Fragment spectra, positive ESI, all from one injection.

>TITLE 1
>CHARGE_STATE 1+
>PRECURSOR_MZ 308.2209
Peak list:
55.055, 8 [C4H7+]
67.054, 21 [C5H7+]
71.086, 21 [C5H11+]
81.070, 21 [C6H9+]
83.086, 14 [C6H11+]
93.070, 20 [C7H9+]
95.085, 15 [C7H11+]
97.101, 15 [C7H13+]
107.086, 34 [C8H11+]
109.101, 14 [C8H13+ loss of C10H17NO3]
125.096, 20 [C8H13O+ loss of C10H17NO2]
138.128, 8 [C9H16N+ loss of C9H14O3]
164.107, 59 [C10H14NO+ loss of C8H16O2]
165.128, 31 [C11H17O+ loss of C7H13NO2]
192.138, 65 [C12H18NO+ loss of C6H12O2]
220.906, 22
290.211, 100 [C18H28NO2+ loss of H2O]
308.225, 26 [C18H30NO3+ (precursor)]
END
Composition C18H30NO3+; not identified further. (p = 0.99). tR 421 s.

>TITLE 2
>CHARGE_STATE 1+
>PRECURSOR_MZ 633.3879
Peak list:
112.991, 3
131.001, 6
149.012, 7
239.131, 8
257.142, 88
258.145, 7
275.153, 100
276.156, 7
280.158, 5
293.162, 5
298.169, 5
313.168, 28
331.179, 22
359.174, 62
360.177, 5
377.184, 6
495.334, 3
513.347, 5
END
No annotation. tR 422 s.

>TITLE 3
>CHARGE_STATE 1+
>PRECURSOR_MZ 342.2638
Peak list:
57.070, 49 [C4H9+]
67.055, 15 [C5H7+]
69.070, 17 [C5H9+]
71.086, 42 [C5H11+]
76.039, 21 [C2H6NO2+]
81.070, 26 [C6H9+]
83.086, 15 [C6H11+]
85.101, 18 [C6H13+]
95.086, 38 [C7H11+]
97.101, 18 [C7H13+]
109.101, 28 [C8H13+]
123.117, 13 [C9H15+]
132.065, 100 [C5H10NO3+]
149.012, 20
161.029, 36
205.117, 17
211.205, 8 [C14H27O+ loss of C5H9NO3]
342.264, 85 [C19H36NO4+ (precursor)]
END
Composition C19H36NO4+; not identified further. (p = 0.97). tR 423 s.

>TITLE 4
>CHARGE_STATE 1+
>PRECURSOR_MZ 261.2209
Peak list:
81.070, 20 [C6H9+ loss of C12H20O]
93.070, 17 [C7H9+ loss of C11H20O]
95.085, 18 [C7H11+ loss of C11H18O]
107.085, 17 [C8H11+ loss of C10H18O]
109.101, 11 [C8H13+ loss of C10H16O]
121.101, 26 [C9H13+ loss of C9H16O]
131.085, 12 [C10H11+ loss of C8H18O]
133.101, 12 [C10H13+ loss of C8H16O]
135.117, 23 [C10H15+ loss of C8H14O]
145.101, 14 [C11H13+ loss of C7H16O]
147.117, 14 [C11H15+ loss of C7H14O]
149.132, 15 [C11H17+ loss of C7H12O]
159.117, 11 [C12H15+ loss of C6H14O]
161.133, 19 [C12H17+ loss of C6H12O]
163.148, 14 [C12H19+ loss of C6H10O]
173.132, 16 [C13H17+ loss of C5H12O]
243.211, 64 [C18H27+ loss of H2O]
261.221, 100 [C18H29O+ (precursor)]
END
Composition C18H29O+; not identified further. (p = 1.00). tR 426 s.

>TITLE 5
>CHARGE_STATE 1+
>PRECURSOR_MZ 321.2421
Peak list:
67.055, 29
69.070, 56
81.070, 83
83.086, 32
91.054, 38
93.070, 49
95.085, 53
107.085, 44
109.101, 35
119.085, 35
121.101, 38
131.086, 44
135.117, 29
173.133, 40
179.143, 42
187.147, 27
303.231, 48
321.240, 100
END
No confident match or formula. tR 427 s.

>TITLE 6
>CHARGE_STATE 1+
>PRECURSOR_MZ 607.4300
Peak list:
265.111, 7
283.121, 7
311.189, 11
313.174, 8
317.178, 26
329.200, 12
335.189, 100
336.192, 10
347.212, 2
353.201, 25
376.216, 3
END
No annotation. tR 427 s.

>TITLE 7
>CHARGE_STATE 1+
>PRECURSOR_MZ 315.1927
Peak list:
55.055, 2 [C4H7+]
57.034, 11 [C3H5O+]
57.070, 4 [C4H9+]
67.055, 2 [C5H7+]
69.070, 7 [C5H9+]
71.086, 3 [C5H11+]
81.070, 3 [C6H9+]
83.086, 5 [C6H11+]
95.085, 3 [C7H11+]
97.065, 4 [C6H9O+]
97.101, 4 [C7H13+]
106.086, 2
109.065, 3 [C7H9O+]
109.101, 2 [C8H13+]
117.055, 19 [C5H9O3+ loss of C13H19Na]
121.101, 2 [C9H13+ loss of C9H15NaO3]
294.195, 3
315.193, 100 [C18H28NaO3+ (precursor)]
END
Composition C18H28NaO3+; not identified further. This ion alone may not settle the call. (p = 0.95). tR 428 s.

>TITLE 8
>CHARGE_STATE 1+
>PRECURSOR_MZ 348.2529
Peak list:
81.070, 10 [C6H9+]
102.859, 4
104.049, 6 [C7H6N+]
105.033, 100 [C7H5O+]
121.101, 10 [C9H13+]
243.126, 10
254.240, 5
261.139, 21
307.127, 5
307.157, 43
325.168, 26
330.244, 7 [C21H32NO2+ loss of H2O]
348.252, 5 [C21H34NO3+ (precursor)]
END
Composition C21H34NO3+; not identified further. Likely class: Benzene and substituted derivatives. (p = 0.99). tR 429 s.

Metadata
Source: Escherichia coli
Mass spectrometer: Q Exactive
Preparation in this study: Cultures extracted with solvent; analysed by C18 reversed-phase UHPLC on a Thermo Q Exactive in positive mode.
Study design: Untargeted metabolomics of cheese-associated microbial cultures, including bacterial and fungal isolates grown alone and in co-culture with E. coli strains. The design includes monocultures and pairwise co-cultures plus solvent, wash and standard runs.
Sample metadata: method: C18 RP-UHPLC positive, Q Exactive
Data set: cheese cultures - Jan 2018
Tags: cheese, bacteria, fungi, untargeted
